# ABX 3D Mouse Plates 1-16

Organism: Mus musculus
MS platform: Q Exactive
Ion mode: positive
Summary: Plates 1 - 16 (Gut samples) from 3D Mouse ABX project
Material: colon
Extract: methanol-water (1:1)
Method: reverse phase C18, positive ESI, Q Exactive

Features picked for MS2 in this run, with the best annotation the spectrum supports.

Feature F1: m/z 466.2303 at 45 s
LARGE: 70.0655 [C4H8N+]; 120.0807 [C8H10N+]; 129.1025 [C6H13N2O+]; 177.1026 [C10H13N2O+]; 240.1356
SMALL: 72.0812 [C4H10N+]; 84.0811 [C5H10N+]; 86.0966 [C5H12N+]; 110.0712 [C5H8N3+]; 136.0760 [C8H10NO+]
Call: Ion formula C21H32N5O7+; adduct and structure open. Another ion of the same compound would help confirm this.

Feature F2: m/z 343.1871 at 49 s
LARGE: 70.0655 [C4H8N+]; 130.0652 [C9H8N+]; 155.0817 [C7H11N2O2+ loss of C10H12N4]; 284.1393 [C16H18N3O2+ loss of CH5N3]; 343.1881 [C17H23N6O2+ (precursor)]
SMALL: 86.0966 [C5H12N+]; 153.0662 [C7H9N2O2+ loss of C10H14N4]; 170.0605 [C11H8NO+ loss of C6H15N5O]; 283.1549 [C16H19N4O+ loss of CH4N2O]; 326.1620 [C17H20N5O2+ loss of NH3]
Call: C17H23N6O2+; most likely C17H22N6O2 as [M+H]+. No structure assigned.
Ranked candidates for C17H22N6O2 [M+H]+: NC(N)=NCCCC1NC(=O)C(Cc2c[nH]c3ccccc23)NC1=O (0.50); not listed (0.50)

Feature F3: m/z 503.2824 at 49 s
LARGE: 70.0655 [C4H8N+]; 72.0812 [C4H10N+]; 86.0965 [C5H12N+]; 110.0715 [C5H8N3+]; 129.1025 [C6H13N2O+]; 133.0611 [C4H9N2O3+]; 203.1025 [C8H15N2O4+]
SMALL: 74.0605 [C3H8NO+]; 84.0446 [C4H6NO+]; 84.0810 [C5H10N+]
Call: Ion formula C21H39N6O8+; adduct and structure open. Another ion of the same compound would help confirm this.

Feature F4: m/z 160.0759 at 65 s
LARGE: 160.0760 [C10H10NO+ (precursor)]
SMALL: 55.9348; 72.9374; 74.0604; 90.9479; 113.9639; 115.0545 [C9H7+ loss of CH3NO]; 131.9742; 132.0810 [C9H10N+ loss of CO]; 142.0656 [C10H8N+ loss of H2O]
Call: Ion formula C10H10NO+; adduct and structure open.

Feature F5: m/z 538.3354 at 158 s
LARGE: 70.0656 [C4H8N+]; 72.0812 [C4H10N+]; 86.0966 [C5H12N+]; 110.0715 [C5H8N3+]; 164.1186 [C9H14N3+]; 209.1401 [C10H17N4O+]; 237.1351 [C11H17N4O2+]; 332.2086
SMALL: 138.0665 [C6H8N3O+]; 350.2199 [C17H28N5O3+ loss of C8H16N2O3]
Call: C25H44N7O6+; most likely C25H43N7O6 as [M+H]+. No structure assigned. Likely class: Polypeptides.
